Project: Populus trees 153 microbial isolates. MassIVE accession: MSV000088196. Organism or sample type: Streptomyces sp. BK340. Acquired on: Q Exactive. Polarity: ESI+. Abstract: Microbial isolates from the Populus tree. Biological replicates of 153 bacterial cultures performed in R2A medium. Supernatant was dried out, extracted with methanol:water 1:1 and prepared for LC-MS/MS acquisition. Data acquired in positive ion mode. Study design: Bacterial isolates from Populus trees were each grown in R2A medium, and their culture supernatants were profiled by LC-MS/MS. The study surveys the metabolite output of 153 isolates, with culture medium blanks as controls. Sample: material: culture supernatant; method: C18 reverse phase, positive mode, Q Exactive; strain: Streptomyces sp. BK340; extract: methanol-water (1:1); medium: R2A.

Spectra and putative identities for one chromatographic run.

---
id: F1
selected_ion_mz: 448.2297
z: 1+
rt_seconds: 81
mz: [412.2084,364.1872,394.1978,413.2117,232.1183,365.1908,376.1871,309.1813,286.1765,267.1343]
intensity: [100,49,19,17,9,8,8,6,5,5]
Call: Likely formula C19H33N3O9 ([M+H]+, ion C19H34N3O9+). Class: Carboxylic acids and derivatives. Confidence 0.96.
Assigned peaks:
412.2084: C19H30N3O7+ (loss of 2 H2O)
394.1978: C19H28N3O6+ (loss of 3 H2O)
376.1871: C19H26N3O5+ (loss of H8O4)
364.1872: C18H26N3O5+ (loss of CH8O4)
309.1813: C16H25N2O4+
286.1765: C13H24N3O4+
267.1343: C13H19N2O4+
232.1183: C10H18NO5+

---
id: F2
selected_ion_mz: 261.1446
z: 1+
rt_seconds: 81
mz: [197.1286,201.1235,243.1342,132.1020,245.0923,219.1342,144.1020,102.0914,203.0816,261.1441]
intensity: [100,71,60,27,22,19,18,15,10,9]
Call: Composition C11H21N2O5+; not identified further. Class: Fatty Acyls. Confidence 1.00.
Assigned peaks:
261.1441: C11H21N2O5+ (precursor)
243.1342: C11H19N2O4+ (loss of H2O)
219.1342: C9H19N2O4+ (loss of C2H2O)
201.1235: C9H17N2O3+ (loss of C2H4O2)
197.1286: C10H17N2O2+ (loss of CH2O2 + H2O)
144.1020: C7H14NO2+
132.1020: C6H14NO2+
102.0914: C5H12NO+

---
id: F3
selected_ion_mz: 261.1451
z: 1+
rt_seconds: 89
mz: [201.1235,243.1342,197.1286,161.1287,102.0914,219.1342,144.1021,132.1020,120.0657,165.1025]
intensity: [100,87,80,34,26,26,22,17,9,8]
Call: Composition C11H21N2O5+; not identified further. Class: Fatty Acyls. Confidence 1.00.
Assigned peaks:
243.1342: C11H19N2O4+ (loss of H2O)
219.1342: C9H19N2O4+ (loss of C2H2O)
201.1235: C9H17N2O3+ (loss of C2H4O2)
197.1286: C10H17N2O2+ (loss of CH2O2 + H2O)
165.1025: C9H13N2O+ (loss of C2H8O4)
161.1287: C7H17N2O2+
144.1021: C7H14NO2+
132.1020: C6H14NO2+
120.0657: C4H10NO3+
102.0914: C5H12NO+

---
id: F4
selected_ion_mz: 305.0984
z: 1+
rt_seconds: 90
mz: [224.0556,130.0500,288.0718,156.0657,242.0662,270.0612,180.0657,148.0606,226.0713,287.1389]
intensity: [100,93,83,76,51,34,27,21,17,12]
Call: Likely formula C11H13NO8 ([M+NH4]+, ion C11H17N2O8+). Class: Carboxylic acids and derivatives. Confidence 0.94.
Assigned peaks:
288.0718: C11H14NO8+ (loss of NH3)
270.0612: C11H12NO7+ (loss of H2O + NH3)
242.0662: C10H12NO6+ (loss of CH5NO2)
226.0713: C10H12NO5+ (loss of CH5NO3)
224.0556: C10H10NO5+ (loss of CH7NO3)
180.0657: C9H10NO3+
156.0657: C7H10NO3+
148.0606: C5H10NO4+
130.0500: C5H8NO3+

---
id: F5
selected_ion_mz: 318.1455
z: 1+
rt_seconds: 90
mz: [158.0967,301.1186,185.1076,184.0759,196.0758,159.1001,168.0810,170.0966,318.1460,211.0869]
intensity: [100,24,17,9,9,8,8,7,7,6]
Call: Likely formula C16H19N3O4 ([M+H]+, ion C16H20N3O4+). Class: Harmala alkaloids. Confidence 1.00.
Candidates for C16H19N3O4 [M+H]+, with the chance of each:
CC1NC(C(=O)NC(CO)C(=O)O)Cc2c1[nH]c1ccccc21 (in silico), p=0.14
none of these, p=0.86
Assigned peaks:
318.1460: C16H20N3O4+ (precursor)
301.1186: C16H17N2O4+ (loss of NH3)
211.0869: C13H11N2O+
196.0758: C13H10NO+
185.1076: C12H13N2+
184.0759: C12H10NO+
170.0966: C12H12N+
168.0810: C12H10N+
158.0967: C11H12N+

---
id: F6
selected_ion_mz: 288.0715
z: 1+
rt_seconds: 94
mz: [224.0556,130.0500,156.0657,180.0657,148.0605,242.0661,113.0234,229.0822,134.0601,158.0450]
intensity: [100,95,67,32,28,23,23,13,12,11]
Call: Composition C11H14NO8+; not identified further. Class: Carboxylic acids and derivatives. Confidence 1.00.
Assigned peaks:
242.0661: C10H12NO6+ (loss of CH2O2)
224.0556: C10H10NO5+ (loss of CH2O2 + H2O)
180.0657: C9H10NO3+
158.0450: C6H8NO4+
156.0657: C7H10NO3+
148.0605: C5H10NO4+
134.0601: C8H8NO+
130.0500: C5H8NO3+
113.0234: C5H5O3+

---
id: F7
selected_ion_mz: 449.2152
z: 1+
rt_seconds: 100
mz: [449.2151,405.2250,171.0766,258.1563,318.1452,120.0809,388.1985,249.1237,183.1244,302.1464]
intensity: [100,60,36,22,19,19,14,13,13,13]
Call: Likely formula C20H28N6O6 ([M+H]+, ion C20H29N6O6+). Confidence 0.94.
Assigned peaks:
449.2151: C20H29N6O6+ (precursor)
405.2250: C19H29N6O4+ (loss of CO2)
388.1985: C19H26N5O4+ (loss of CH3NO2)
318.1452: C16H20N3O4+
302.1464: C11H20N5O5+
258.1563: C10H20N5O3+
249.1237: C13H17N2O3+
183.1244: C8H15N4O+
171.0766: C7H11N2O3+
120.0809: C8H10N+

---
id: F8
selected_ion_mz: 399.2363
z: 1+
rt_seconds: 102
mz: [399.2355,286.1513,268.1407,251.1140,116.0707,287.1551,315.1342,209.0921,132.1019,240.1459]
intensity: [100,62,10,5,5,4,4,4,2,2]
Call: Likely formula C17H30N6O5 ([M+H]+, ion C17H31N6O5+). Confidence 0.95.
Assigned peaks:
399.2355: C17H31N6O5+ (precursor)
286.1513: C11H20N5O4+
268.1407: C11H18N5O3+
251.1140: C11H15N4O3+
209.0921: C10H13N2O3+
116.0707: C5H10NO2+

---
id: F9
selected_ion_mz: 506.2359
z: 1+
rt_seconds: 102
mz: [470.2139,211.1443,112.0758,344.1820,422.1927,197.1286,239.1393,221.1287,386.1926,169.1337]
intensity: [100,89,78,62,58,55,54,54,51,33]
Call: Likely formula C21H35N3O11 ([M+H]+, ion C21H36N3O11+). Confidence 0.90.
Assigned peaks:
470.2139: C21H32N3O9+ (loss of 2 H2O)
422.1927: C20H28N3O7+ (loss of CH8O4)
386.1926: C17H28N3O7+
344.1820: C15H26N3O6+
239.1393: C12H19N2O3+
221.1287: C12H17N2O2+
211.1443: C11H19N2O2+
197.1286: C10H17N2O2+
169.1337: C9H17N2O+
112.0758: C6H10NO+

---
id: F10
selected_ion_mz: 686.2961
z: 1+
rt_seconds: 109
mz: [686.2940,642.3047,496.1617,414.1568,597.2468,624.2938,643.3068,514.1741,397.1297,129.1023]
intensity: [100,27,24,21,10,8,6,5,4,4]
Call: Formula only (level 4): C32H40FN7O9, [M+H]+.
Assigned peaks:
686.2940: C32H41FN7O9+ (precursor)
642.3047: C31H41FN7O7+ (loss of CO2)
624.2938: C31H39FN7O6+ (loss of CH2O3)
514.1741: C24H25FN5O7+
129.1023: C6H13N2O+

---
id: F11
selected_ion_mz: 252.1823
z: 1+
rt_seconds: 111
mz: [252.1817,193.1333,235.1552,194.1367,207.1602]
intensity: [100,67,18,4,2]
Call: Likely formula C12H21N5O ([M+H]+, ion C12H22N5O+). Confidence 0.98.
Candidates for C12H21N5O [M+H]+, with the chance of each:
Arglecin, CC(C)Cc1ncc(CCCNC(=N)N)[nH]c1=O, p=0.21
CC(C)C1C(=O)C(CCCNC(=N)N)=NC=C1N, p=0.08
C=C1NC(CCCN=C(N)N)C(=O)N2CCCC12 (in silico), p=0.03
none of these, p=0.68
Assigned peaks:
252.1817: C12H22N5O+ (precursor)
235.1552: C12H19N4O+ (loss of NH3)
193.1333: C11H17N2O+ (loss of CH5N3)

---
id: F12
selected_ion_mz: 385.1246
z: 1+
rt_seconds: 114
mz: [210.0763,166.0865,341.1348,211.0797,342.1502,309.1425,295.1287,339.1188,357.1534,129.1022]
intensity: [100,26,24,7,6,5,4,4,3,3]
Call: Likely formula C16H20N2O9 ([M+H]+, ion C16H21N2O9+). Class: Carboxylic acids and derivatives. Confidence 0.87.
Assigned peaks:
341.1348: C15H21N2O7+ (loss of CO2)
295.1287: C14H19N2O5+ (loss of C2H2O4)
210.0763: C10H12NO4+
166.0865: C9H12NO2+

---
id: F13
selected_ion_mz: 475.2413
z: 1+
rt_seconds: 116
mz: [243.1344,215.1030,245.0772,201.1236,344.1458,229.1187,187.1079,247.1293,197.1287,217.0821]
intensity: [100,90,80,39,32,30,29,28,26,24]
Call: Likely formula C20H34N4O9 ([M+H]+, ion C20H35N4O9+). Class: Polypeptides. Confidence 0.97.
Assigned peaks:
344.1458: C14H22N3O7+
247.1293: C10H19N2O5+
245.0772: C9H13N2O6+
243.1344: C11H19N2O4+
229.1187: C10H17N2O4+
217.0821: C8H13N2O5+
215.1030: C9H15N2O4+
201.1236: C9H17N2O3+
197.1287: C10H17N2O2+
187.1079: C8H15N2O3+

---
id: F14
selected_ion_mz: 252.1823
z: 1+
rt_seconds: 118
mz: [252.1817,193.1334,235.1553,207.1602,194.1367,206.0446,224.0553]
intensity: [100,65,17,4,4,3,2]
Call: Composition C12H22N5O+; not identified further. Confidence 0.99.
Assigned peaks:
252.1817: C12H22N5O+ (precursor)
235.1553: C12H19N4O+ (loss of NH3)
207.1602: C11H19N4+ (loss of CH3NO)
193.1334: C11H17N2O+ (loss of CH5N3)

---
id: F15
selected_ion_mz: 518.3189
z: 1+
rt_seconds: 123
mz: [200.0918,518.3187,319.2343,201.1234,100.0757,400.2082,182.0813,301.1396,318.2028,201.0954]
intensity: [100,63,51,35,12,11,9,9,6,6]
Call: Likely formula C23H43N5O8 ([M+H]+, ion C23H44N5O8+). Confidence 0.99.
Candidates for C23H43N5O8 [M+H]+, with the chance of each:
NCCCCCN(O)C(=O)CCC(=O)NCCCCCN(O)C(=O)CCC(=O)NCCCCC(=O)O (in silico), p=0.09
CC(C)C(NC(=O)CCC(=O)N(O)CCCCCNC(=O)CCC(=O)N(O)CCCCCN)C(=O)O (in silico), p=0.08
none of these, p=0.83
Assigned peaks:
518.3187: C23H44N5O8+ (precursor)
400.2082: C18H30N3O7+
319.2343: C14H31N4O4+
318.2028: C14H28N3O5+
301.1396: C13H21N2O6+
201.1234: C9H17N2O3+
200.0918: C9H14NO4+
182.0813: C9H12NO3+
100.0757: C5H10NO+

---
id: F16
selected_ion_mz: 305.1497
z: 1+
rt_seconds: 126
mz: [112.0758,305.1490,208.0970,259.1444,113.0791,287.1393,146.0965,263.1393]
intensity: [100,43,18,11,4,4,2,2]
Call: Likely formula C16H20N2O4 ([M+H]+, ion C16H21N2O4+). Class: Carboxylic acids and derivatives. Confidence 0.97.
Candidates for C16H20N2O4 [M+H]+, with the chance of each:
CC(=O)N1CCCC1C(=O)NC(Cc1ccccc1)C(=O)O, p=0.23
CC(=O)NC(Cc1ccccc1)C(=O)N1CCCC1C(=O)O, p=0.04
none of these, p=0.73
Assigned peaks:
305.1490: C16H21N2O4+ (precursor)
259.1444: C15H19N2O2+ (loss of CH2O2)
208.0970: C11H14NO3+ (loss of C5H7NO)
112.0758: C6H10NO+

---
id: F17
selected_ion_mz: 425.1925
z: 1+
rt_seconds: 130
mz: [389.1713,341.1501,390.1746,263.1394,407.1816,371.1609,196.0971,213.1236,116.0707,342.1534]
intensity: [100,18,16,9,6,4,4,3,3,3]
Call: Likely formula C20H28N2O8 ([M+H]+, ion C20H29N2O8+). Class: Carboxylic acids and derivatives. Confidence 0.95.
Candidates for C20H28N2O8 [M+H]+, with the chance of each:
O=C(O)C(Cc1ccccc1)NC(=O)C1CCCN1CC(=O)C(O)C(O)C(O)CO (in silico), p=0.07
O=C(O)C(Cc1ccccc1)NC(=O)C1CCCN1CC1(O)OC(CO)C(O)C1O (in silico), p=0.06
none of these, p=0.87
Assigned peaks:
407.1816: C20H27N2O7+ (loss of H2O)
389.1713: C20H25N2O6+ (loss of 2 H2O)
341.1501: C19H21N2O4+ (loss of CH8O4)
263.1394: C14H19N2O3+

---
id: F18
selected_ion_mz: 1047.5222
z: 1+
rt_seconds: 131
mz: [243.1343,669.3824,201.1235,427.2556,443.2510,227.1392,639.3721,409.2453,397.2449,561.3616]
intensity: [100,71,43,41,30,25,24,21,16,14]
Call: Unassigned.

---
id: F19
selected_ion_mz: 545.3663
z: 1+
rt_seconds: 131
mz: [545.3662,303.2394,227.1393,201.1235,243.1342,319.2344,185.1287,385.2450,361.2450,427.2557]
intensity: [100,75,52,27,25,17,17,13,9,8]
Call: Composition C25H49N6O7+; not identified further. Class: Fatty Acyls. Confidence 1.00.
Assigned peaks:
545.3662: C25H49N6O7+ (precursor)
427.2557: C20H35N4O6+
385.2450: C18H33N4O5+
361.2450: C16H33N4O5+
319.2344: C14H31N4O4+
303.2394: C14H31N4O3+
243.1342: C11H19N2O4+
227.1393: C11H19N2O3+
201.1235: C9H17N2O3+
185.1287: C9H17N2O2+

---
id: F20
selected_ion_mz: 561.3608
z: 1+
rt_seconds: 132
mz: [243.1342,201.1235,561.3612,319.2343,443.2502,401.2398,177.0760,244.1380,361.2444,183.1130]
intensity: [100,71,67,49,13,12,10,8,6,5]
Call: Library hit: deferoxamine; C25H48N6O8; [M+H]+; C(CCCCNC(=O)CCC(=O)N(O)CCCCCNC(=O)CCC(=O)N(O)CCCCCN)N(O)C(C)=O. Class: Organic acids and derivatives > Carboxylic acids and derivatives.
Assigned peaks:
561.3612: C25H49N6O8+ (precursor)
443.2502: C20H35N4O7+
401.2398: C18H33N4O6+
361.2444: C16H33N4O5+
319.2343: C14H31N4O4+ from *N(O)CCCCCNC(=O)CCC(=O)N(O)CCCCCN
243.1342: C11H19N2O4+ from *C(=O)CCC(=O)NCCCCCN(O)C(C)=O
201.1235: C9H17N2O3+
183.1130: C9H15N2O2+

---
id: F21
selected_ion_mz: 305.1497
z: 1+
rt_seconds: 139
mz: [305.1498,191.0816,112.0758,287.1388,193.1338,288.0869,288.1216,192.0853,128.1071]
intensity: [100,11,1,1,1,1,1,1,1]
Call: Tentative composition C16H21N2O4+. Confidence 0.72.
Assigned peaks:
305.1498: C16H21N2O4+ (precursor)
287.1388: C16H19N2O3+ (loss of H2O)
193.1338: C11H17N2O+
191.0816: C10H11N2O2+
128.1071: C7H14NO+
112.0758: C6H10NO+

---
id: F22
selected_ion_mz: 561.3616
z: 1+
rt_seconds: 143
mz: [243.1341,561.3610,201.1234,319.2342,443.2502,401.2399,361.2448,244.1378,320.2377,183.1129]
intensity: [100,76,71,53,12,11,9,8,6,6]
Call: [M+H]+ of deferoxamine (C25H48N6O8); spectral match. CC(=O)N(O)CCCCCNC(=O)CCC(=O)N(O)CCCCCNC(=O)CCC(=O)N(O)CCCCCN. (Organic acids and derivatives / Carboxylic acids and derivatives).
Assigned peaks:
561.3610: C25H49N6O8+ (precursor)
443.2502: C20H35N4O7+
401.2399: C18H33N4O6+
361.2448: C16H33N4O5+
319.2342: C14H31N4O4+ from *N(O)CCCCCNC(=O)CCC(=O)N(O)CCCCCN
243.1341: C11H19N2O4+ from *C(=O)CCC(=O)NCCCCCN(O)C(C)=O
201.1234: C9H17N2O3+
183.1129: C9H15N2O2+

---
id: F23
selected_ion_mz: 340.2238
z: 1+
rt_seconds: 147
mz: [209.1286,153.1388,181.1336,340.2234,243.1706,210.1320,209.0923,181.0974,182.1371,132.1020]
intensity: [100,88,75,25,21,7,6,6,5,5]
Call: Likely formula C17H29N3O4 ([M+H]+, ion C17H30N3O4+). Confidence 0.98.
Assigned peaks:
340.2234: C17H30N3O4+ (precursor)
243.1706: C12H23N2O3+ (loss of C5H7NO)
209.1286: C11H17N2O2+
209.0923: C10H13N2O3+
181.1336: C10H17N2O+
181.0974: C9H13N2O2+
153.1388: C9H17N2+
132.1020: C6H14NO2+

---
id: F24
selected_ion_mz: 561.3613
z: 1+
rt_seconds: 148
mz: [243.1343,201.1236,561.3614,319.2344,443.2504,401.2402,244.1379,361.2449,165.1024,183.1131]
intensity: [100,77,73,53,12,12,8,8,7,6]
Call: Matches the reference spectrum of deferoxamine. Formula C25H48N6O8, ion [M+H]+, structure CC(=O)N(O)CCCCCNC(=O)CCC(=O)N(O)CCCCCNC(=O)CCC(=O)N(O)CCCCCN. Belongs to Carboxylic acids and derivatives.
Assigned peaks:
561.3614: C25H49N6O8+ (precursor)
443.2504: C20H35N4O7+
401.2402: C18H33N4O6+
361.2449: C16H33N4O5+
319.2344: C14H31N4O4+ from *N(O)CCCCCNC(=O)CCC(=O)N(O)CCCCCN
243.1343: C11H19N2O4+ from *C(=O)CCC(=O)NCCCCCN(O)C(C)=O
201.1236: C9H17N2O3+
183.1131: C9H15N2O2+
165.1024: C9H13N2O+

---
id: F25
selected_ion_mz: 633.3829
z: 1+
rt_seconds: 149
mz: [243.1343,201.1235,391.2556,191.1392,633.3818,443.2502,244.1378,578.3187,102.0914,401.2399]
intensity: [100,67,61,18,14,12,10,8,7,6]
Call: Likely formula C28H52N6O10 ([M+H]+, ion C28H53N6O10+). Confidence 0.94.
Candidates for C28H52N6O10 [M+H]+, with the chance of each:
CC(=O)N(O)CCCCCNC(=O)CCC(=O)N(O)CCCCCNC(=O)CCC(=O)N(O)CCCCCNC(=O)C(C)O (in silico), p=0.20
none of these, p=0.80
Assigned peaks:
633.3818: C28H53N6O10+ (precursor)
443.2502: C20H35N4O7+
391.2556: C17H35N4O6+
243.1343: C11H19N2O4+
201.1235: C9H17N2O3+
191.1392: C8H19N2O3+
102.0914: C5H12NO+

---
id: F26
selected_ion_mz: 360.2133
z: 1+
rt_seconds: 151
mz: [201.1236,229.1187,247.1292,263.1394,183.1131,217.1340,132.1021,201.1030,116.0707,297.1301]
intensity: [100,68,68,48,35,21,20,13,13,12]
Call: Likely formula C16H29N3O6 ([M+H]+, ion C16H30N3O6+). Confidence 0.96.
Assigned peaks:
263.1394: C14H19N2O3+ (loss of C2H11NO3)
247.1292: C10H19N2O5+
229.1187: C10H17N2O4+
217.1340: C13H17N2O+
201.1236: C9H17N2O3+
183.1131: C9H15N2O2+
132.1021: C6H14NO2+
116.0707: C5H10NO2+

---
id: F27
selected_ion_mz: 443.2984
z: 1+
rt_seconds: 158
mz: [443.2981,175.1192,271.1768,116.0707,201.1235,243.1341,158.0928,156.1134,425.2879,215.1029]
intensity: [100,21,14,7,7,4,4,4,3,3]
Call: Likely formula C20H38N6O5 ([M+H]+, ion C20H39N6O5+). Class: Polypeptides. Confidence 0.93.
Assigned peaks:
443.2981: C20H39N6O5+ (precursor)
425.2879: C20H37N6O4+ (loss of H2O)
271.1768: C12H23N4O3+
243.1341: C11H19N2O4+
215.1029: C9H15N2O4+
201.1235: C9H17N2O3+
175.1192: C6H15N4O2+
158.0928: C6H12N3O2+
156.1134: C7H14N3O+
116.0707: C5H10NO2+

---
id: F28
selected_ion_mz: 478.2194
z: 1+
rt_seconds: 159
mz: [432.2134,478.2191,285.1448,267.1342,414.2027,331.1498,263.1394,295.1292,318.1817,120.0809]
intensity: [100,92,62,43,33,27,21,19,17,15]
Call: Likely formula C23H31N3O8 ([M+H]+, ion C23H32N3O8+). Class: Carboxylic acids and derivatives. Confidence 0.91.
Assigned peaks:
478.2191: C23H32N3O8+ (precursor)
432.2134: C22H30N3O6+ (loss of CH2O2)
414.2027: C22H28N3O5+ (loss of CH2O2 + H2O)
331.1498: C14H23N2O7+
318.1817: C17H24N3O3+
295.1292: C14H19N2O5+
285.1448: C13H21N2O5+
267.1342: C13H19N2O4+
263.1394: C14H19N2O3+
120.0809: C8H10N+

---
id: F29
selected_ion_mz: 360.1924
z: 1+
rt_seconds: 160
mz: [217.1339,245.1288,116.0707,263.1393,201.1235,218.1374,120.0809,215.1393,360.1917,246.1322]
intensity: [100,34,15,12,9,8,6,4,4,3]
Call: Likely formula C19H25N3O4 ([M+H]+, ion C19H26N3O4+). Class: Polypeptides. Confidence 0.94.
Candidates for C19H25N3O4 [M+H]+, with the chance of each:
Pro-Phe-Pro, O=C(NC(Cc1ccccc1)C(=O)N1CCCC1C(=O)O)C1CCCN1, p=0.46
Phe-Pro-Pro, NC(Cc1ccccc1)C(=O)N1CCCC1C(=O)N1CCCC1C(=O)O, p=0.19
none of these, p=0.35
Assigned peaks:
360.1917: C19H26N3O4+ (precursor)
263.1393: C14H19N2O3+ (loss of C5H7NO)
245.1288: C14H17N2O2+
217.1339: C13H17N2O+
201.1235: C9H17N2O3+
120.0809: C8H10N+
116.0707: C5H10NO2+

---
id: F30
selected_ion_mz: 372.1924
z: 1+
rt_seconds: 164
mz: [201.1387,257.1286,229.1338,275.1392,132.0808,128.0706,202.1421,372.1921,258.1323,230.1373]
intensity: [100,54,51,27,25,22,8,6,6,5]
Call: Likely formula C20H25N3O4 ([M+H]+, ion C20H26N3O4+). Class: Carboxylic acids and derivatives. Confidence 0.98.
Assigned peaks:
372.1921: C20H26N3O4+ (precursor)
275.1392: C15H19N2O3+ (loss of C5H7NO)
257.1286: C15H17N2O2+
229.1338: C14H17N2O+
201.1387: C13H17N2+
132.0808: C9H10N+
128.0706: C6H10NO2+
